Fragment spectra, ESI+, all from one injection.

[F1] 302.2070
1) "54.972","10"
2) "55.055","28"
3) "70.066","85" C4H8N+
4) "72.082","999" C4H10N+
5) "86.097","397" C5H12N+
6) "92.011","15"
7) "100.076","28"
8) "118.087","15"
9) "132.102","61" C6H14NO2+
10) "143.118","939" C7H15N2O+
11) "150.070","14"
12) "157.133","155" C8H17N2O+
13) "171.112","307" C8H15N2O2+
14) "185.113","13"
15) "185.128","68" C9H17N2O2+
16) "189.123","16"
17) "199.973","14"
18) "231.170","51"
19) "276.882","14"
20) "302.208","25" precursor
Assignment: C14H28N3O4+; most likely C14H27N3O4 as [M+H]+. No structure assigned. Observed at 470 s.
Candidates for C14H27N3O4 [M+H]+, with the chance of each: Ala-Val-Ile, CCC(C)C(NC(=O)C(NC(=O)C(C)N)C(C)C)C(=O)O 0.18 | Ala-Val-Leu, CC(C)CC(NC(=O)C(NC(=O)C(C)N)C(C)C)C(=O)O 0.12 | none of these 0.70

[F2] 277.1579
1) "61.012","123" C2H5S+
2) "63.998","39"
3) "70.066","629" C4H8N+
4) "79.938","42"
5) "81.930","39"
6) "118.069","999" C5H12NS+
7) "195.149","90" C11H19N2O+ loss of CH6O2S
8) "241.155","140" C12H21N2O3+ loss of H4S
9) "277.158","293" precursor
Assignment: C12H25N2O3S+; most likely C12H24N2O3S as [M+H]+. No structure assigned. Likely class: Carboxylic acids and derivatives. Observed at 474 s.

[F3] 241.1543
1) "54.035","26"
2) "69.071","22"
3) "82.066","324" C5H8N+
4) "85.878","16"
5) "86.097","51" C5H12N+
6) "86.922","15"
7) "100.076","37"
8) "104.906","18"
9) "127.087","109" C6H11N2O+
10) "128.071","102" C6H10NO2+
11) "138.127","18"
12) "139.086","84" C7H11N2O+
13) "167.154","131" C10H19N2+ loss of C2H2O3
14) "177.138","42" C11H17N2+ loss of CH2O2 + H2O
15) "195.149","999" C11H19N2O+ loss of CH2O2
16) "241.154","576" precursor
Assignment: C12H21N2O3+; most likely C12H20N2O3 as [M+H]+. No structure assigned. Likely class: Carboxylic acids and derivatives. Observed at 479 s.
Candidates for C12H20N2O3 [M+H]+, with the chance of each: CCC(C)C(NC(=O)C1=NCCCC1)C(=O)O (in silico) 0.13 | CC(C)CC(NC(=O)C1=NCCCC1)C(=O)O (in silico) 0.05 | CCC(C)C(NC(=O)C(C)=C1CNC1)C(=O)O 0.03 | none of these 0.79

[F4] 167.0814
1) "92.009","68"
2) "92.014","71"
3) "106.066","52" C7H8N+ loss of CH3NO2
4) "121.076","159" C7H9N2+ loss of CH2O2
5) "123.092","999" C7H11N2+ loss of CO2
6) "139.086","54"
7) "167.081","346" precursor
Assignment: C8H11N2O2+; most likely C8H10N2O2 as [M+H]+. No structure assigned. Likely class: Diazines. Observed at 482 s.

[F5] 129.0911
1) "55.019","59" C3H3O+ loss of C4H10O
2) "55.055","500" C4H7+ loss of C3H6O2
3) "59.931","38"
4) "67.055","28"
5) "69.071","466" C5H9+ loss of C2H4O2
6) "69.995","23"
7) "83.061","30"
8) "83.086","999" C6H11+ loss of CH2O2
9) "86.036","36"
10) "87.081","49" C5H11O+ loss of C2H2O
11) "92.012","40"
12) "111.081","138" C7H11O+ loss of H2O
13) "118.968","29"
14) "123.965","30"
15) "129.091","79" precursor
Assignment: C7H13O2+; most likely C7H12O2 as [M+H]+. No structure assigned. Likely class: Lactones. Observed at 483 s.
Candidates for C7H12O2 [M+H]+, with the chance of each: CCC1CCCC(=O)O1 0.04 | 4-butan-2-yloxetan-2-one, CCC(C)C1CC(=O)O1 0.04 | CC1CCC(=O)OC1C 0.04 | none of these 0.88

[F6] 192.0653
1) "66.965","28"
2) "88.960","30"
3) "131.926","53"
4) "132.044","215" C8H6NO+ loss of C2H4O2
5) "146.060","999" C9H8NO+ loss of CH2O2
6) "165.968","72"
7) "174.018","104"
8) "174.055","97" C10H8NO2+ loss of H2O
9) "192.065","40" precursor
Assignment: Composition C10H10NO3+; not identified further. Another ion of the same compound would help confirm this. Observed at 493 s.

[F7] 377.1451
1) "57.034","65" C3H5O+
2) "61.029","53" C2H5O2+
3) "69.034","80" C4H5O+
4) "71.014","39" C3H3O2+
5) "83.870","31"
6) "92.013","43"
7) "99.045","62" C5H7O2+
8) "172.087","107" C10H10N3+
9) "200.081","33"
10) "208.235","32"
11) "216.077","71" C11H10N3O2+
12) "243.087","999"
13) "359.130","64"
14) "377.145","899" precursor
Assignment: Putatively Riboflavin (C17H20N4O6, [M+H]+): Cc1cc2nc3c(O)nc(=O)nc-3n(CC(O)C(O)C(O)CO)c2cc1C. Class: Organoheterocyclic compounds / Pteridines and derivatives. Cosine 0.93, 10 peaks. Observed at 500 s.

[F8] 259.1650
1) "53.988","17"
2) "69.071","34"
3) "70.044","23"
4) "82.066","261" C5H8N+
5) "86.097","87" C5H12N+
6) "127.087","98" C6H11N2O+
7) "128.071","111" C6H10NO2+
8) "138.129","25"
9) "139.087","86" C7H11N2O+
10) "167.154","119" C10H19N2+ loss of C2H4O4
11) "177.140","25"
12) "195.149","999" C11H19N2O+ loss of CH2O2 + H2O
13) "241.130","33"
14) "241.154","763" C12H21N2O3+ loss of H2O
15) "241.178","48"
Assignment: C12H23N2O4+; most likely C12H22N2O4 as [M+H]+. No structure assigned. Likely class: Carboxylic acids and derivatives. Observed at 501 s.

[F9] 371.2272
1) "87.044","45" C4H7O2+
2) "89.060","999" C4H9O2+ (piece *CCOCCO)
3) "92.013","51"
4) "103.939","36"
5) "107.070","59" C4H11O3+ (piece *OCCOCCO)
6) "119.970","38"
7) "133.086","323" C6H13O3+ (piece *CCOCCOCCO)
8) "156.927","44"
9) "177.112","63" C8H17O4+ (piece *CCOCCOCCOCCO)
10) "204.030","39"
11) "292.284","48"
12) "371.227","205" precursor
Assignment: [M+H]+ of C16H34O9: Octaethylene glycol, OCCOCCOCCOCCOCCOCCOCCOCCO. Likely class: Organooxygen compounds. Observed at 503 s.
Candidates for C16H34O9 [M+H]+, with the chance of each: Octaethylene glycol, OCCOCCOCCOCCOCCOCCOCCOCCO 0.91 | none of these 0.09

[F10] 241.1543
1) "54.035","20"
2) "55.055","10"
3) "82.066","351" C5H8N+
4) "86.097","74" C5H12N+
5) "100.076","50" C5H10NO+
6) "127.087","10"
7) "128.070","102" C6H10NO2+
8) "138.127","18"
9) "139.086","21"
10) "167.154","136" C10H19N2+ loss of C2H2O3
11) "177.138","15"
12) "195.149","999" C11H19N2O+ loss of CH2O2
13) "241.154","718" precursor
Assignment: C12H21N2O3+; most likely C12H20N2O3 as [M+H]+. No structure assigned. Observed at 513 s.
Candidates for C12H20N2O3 [M+H]+, with the chance of each: CCC(C)C(NC(=O)C1=NCCCC1)C(=O)O (in silico) 0.13 | CC(C)CC(NC(=O)C1=NCCCC1)C(=O)O (in silico) 0.05 | CCC(C)C(NC(=O)C(C)=C1CNC1)C(=O)O 0.03 | none of these 0.79

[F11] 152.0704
1) "92.027","68"
2) "107.960","75"
3) "110.060","220" C6H8NO+ loss of C2H2O
4) "134.060","122" C8H8NO+ loss of H2O
5) "152.070","999" precursor
Assignment: C8H10NO2+; most likely C8H9NO2 as [M+H]+. No structure assigned. Observed at 518 s.
Candidates for C8H9NO2 [M+H]+, with the chance of each: Acetaminophen, CC(=O)Nc1ccc(O)cc1 0.44 | 3-Acetamidophenol, CC(=O)Nc1cccc(O)c1 0.04 | 1,5,6,7-tetrahydrocyclopenta[b]pyridine-2,4-dione, O=C1CC(=O)C2=C(CCC2)N1 0.03 | none of these 0.49

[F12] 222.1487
1) "176.143","145" C12H18N+ loss of CH2O2
2) "204.138","738" C13H18NO+ loss of H2O
3) "222.148","999" precursor
Assignment: Composition C13H20NO2+; not identified further. Observed at 527 s.

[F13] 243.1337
1) "60.896","35"
2) "84.045","742" C4H6NO+
3) "86.097","999" C5H12N+
4) "132.102","622" C6H14NO2+
5) "197.128","479" C10H17N2O2+ loss of CH2O2
6) "243.132","229" precursor
Assignment: Composition C11H19N2O4+; not identified further. Likely class: Carboxylic acids and derivatives. Observed at 529 s.

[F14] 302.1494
1) "70.066","175" C4H8N+
2) "114.055","215" C5H8NO2+
3) "116.071","160" C5H10NO2+
4) "118.066","10"
5) "125.071","38"
6) "130.065","120" C9H8N+
7) "132.081","249" C9H10N+
8) "142.065","18"
9) "144.081","125" C10H10N+
10) "159.091","999" C10H11N2+
11) "160.076","20"
12) "170.060","216" C11H8NO+
13) "171.076","37"
14) "172.076","44" C11H10NO+
15) "188.071","13"
16) "239.119","16"
17) "257.128","33"
18) "285.123","346"
19) "302.150","140" precursor
Assignment: trp-pro, NC(Cc1c[nH]c2ccccc12)C(=O)N1CCCC1C(=O)O or a close isomer (C16H19N3O3, [M+H]+). Likely class: Carboxylic acids and derivatives. Observed at 536 s.
Candidates for C16H19N3O3 [M+H]+, with the chance of each: trp-pro, NC(Cc1c[nH]c2ccccc12)C(=O)N1CCCC1C(=O)O 0.94 | none of these 0.06

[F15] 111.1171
1) "55.055","242" C4H7+ loss of C4H8
2) "69.071","999" C5H9+ loss of C3H6
3) "83.050","26"
4) "83.086","34"
5) "88.005","83"
6) "92.011","29"
7) "97.010","159"
8) "111.117","39" precursor
Assignment: Composition C8H15+; not identified further. Observed at 539 s.

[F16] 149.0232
1) "55.929","18"
2) "59.981","19"
3) "65.039","31" C5H5+ loss of C3O3
4) "93.071","24"
5) "121.028","182" C7H5O2+ loss of CO
6) "121.967","30"
7) "131.048","24"
8) "149.023","999" precursor
Assignment: Composition C8H5O3+; not identified further. Observed at 552 s.

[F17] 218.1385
1) "86.097","999" C5H12N+
2) "87.044","75" C4H7O2+
3) "111.102","49"
4) "111.930","40"
5) "130.086","51" C6H12NO2+ loss of C4H8O2
6) "132.102","425" C6H14NO2+ loss of C4H6O2
7) "172.133","214" C9H18NO2+ loss of CH2O2
8) "218.137","73" precursor
Assignment: Composition C10H20NO4+; not identified further. Likely class: Carboxylic acids and derivatives. Observed at 560 s.

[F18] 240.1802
1) "55.944","40"
2) "59.050","999" C3H7O+
3) "74.010","44"
4) "82.001","41"
5) "98.040","45"
6) "103.076","976" C5H11O2+ (piece *CCOCCOC)
7) "147.102","166" C7H15O3+ (piece *CCOCCOCCOC)
8) "171.036","45"
9) "173.015","43"
10) "223.153","105"
11) "226.893","54"
Assignment: [M+NH4]+ of C10H22O5: Tetraglyme, COCCOCCOCCOCCOC. Observed at 564 s.
Candidates for C10H22O5 [M+NH4]+, with the chance of each: Tetraglyme, COCCOCCOCCOCCOC 0.98 | none of these 0.02

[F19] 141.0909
1) "67.055","170" C5H7+ loss of C3H6O2
2) "71.050","82" C4H7O+ loss of C4H6O
3) "79.055","109" C6H7+ loss of C2H6O2
4) "81.071","349" C6H9+ loss of C2H4O2
5) "95.050","74" C6H7O+ loss of C2H6O
6) "95.086","999" C7H11+ loss of CH2O2
7) "97.065","102" C6H9O+ loss of C2H4O
8) "113.096","158" C7H13O+ loss of CO
9) "118.967","183"
10) "123.081","223" C8H11O+ loss of H2O
11) "141.091","156" precursor
Assignment: Composition C8H13O2+; not identified further. Observed at 571 s.
Candidates, with the chance of each: 5-Oxooctanoic acid, CCCC(=O)CCCC(=O)O as [M+H-H2O]+ 0.09 | 4-methyl-5-propyl-3H-furan-2-one, CCCC1=C(C)CC(=O)O1 as [M+H]+ 0.04 | 2,2,4,4-Tetramethylcyclobutanedione, CC1(C)C(=O)C(C)(C)C1=O as [M+H]+ 0.04 | none of these 0.83

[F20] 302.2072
1) "65.946","21"
2) "69.071","23"
3) "75.056","130" C2H7N2O+
4) "86.097","685" C5H12N+
5) "88.040","25"
6) "92.014","26"
7) "132.102","107" C6H14NO2+
8) "143.118","999" C7H15N2O+
9) "171.112","218" C8H15N2O2+
10) "206.052","25"
11) "273.984","26"
Assignment: C14H28N3O4+; most likely C14H27N3O4 as [M+H]+. No structure assigned. Observed at 582 s.
Candidates for C14H27N3O4 [M+H]+, with the chance of each: Gly-Ile-Ile, CCC(C)C(NC(=O)C(NC(=O)CN)C(C)CC)C(=O)O 0.17 | Gly-Leu-Ile, CCC(C)C(NC(=O)C(CC(C)C)NC(=O)CN)C(=O)O 0.05 | Gly-Ile-Leu, CCC(C)C(NC(=O)CN)C(=O)NC(CC(C)C)C(=O)O 0.04 | none of these 0.74

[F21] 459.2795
1) "87.044","58" C4H7O2+
2) "89.060","999" C4H9O2+ (piece *CCOCCO)
3) "107.071","47" C4H11O3+ (piece *OCCOCCO)
4) "133.086","401" C6H13O3+ (piece *CCOCCOCCO)
5) "168.146","39"
6) "177.112","99" C8H17O4+ (piece *CCOCCOCCOCCO)
7) "311.713","39"
8) "459.279","125" precursor
Assignment: [M+H]+ of C20H42O11: decaethylene glycol, OCCOCCOCCOCCOCCOCCOCCOCCOCCOCCO. Likely class: Organooxygen compounds. Observed at 587 s.
Candidates for C20H42O11 [M+H]+, with the chance of each: decaethylene glycol, OCCOCCOCCOCCOCCOCCOCCOCCOCCOCCO 0.91 | none of these 0.09

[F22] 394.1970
1) "55.055","57" C4H7+
2) "59.006","40"
3) "72.082","999" C4H10N+
4) "111.100","44"
5) "120.081","138" C8H10N+
6) "136.076","176" C8H10NO+
7) "166.086","115" C9H12NO2+
8) "218.937","45"
9) "229.119","174" C10H17N2O4+
10) "235.144","61" C13H19N2O2+
11) "265.155","110" C14H21N2O3+
Assignment: C19H28N3O6+; most likely C19H27N3O6 as [M+H]+. No structure assigned. Observed at 592 s.
Candidates for C19H27N3O6 [M+H]+, with the chance of each: Glu-Val-Phe, CC(C)C(NC(=O)C(N)CCC(=O)O)C(=O)NC(Cc1ccccc1)C(=O)O 0.10 | CC(C)C(NC(=O)CCC(N)C(=O)O)C(=O)NC(Cc1ccccc1)C(=O)O (in silico) 0.10 | Val-Phe-Glu, CC(C)C(N)C(=O)NC(Cc1ccccc1)C(=O)NC(CCC(=O)O)C(=O)O 0.04 | Val-Glu-Phe, CC(C)C(N)C(=O)NC(CCC(=O)O)C(=O)NC(Cc1ccccc1)C(=O)O 0.04 | none of these 0.72

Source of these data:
Acquired on: Q Exactive
Method: iterative inclusion list acquisition
Material: sewage sludge
Title: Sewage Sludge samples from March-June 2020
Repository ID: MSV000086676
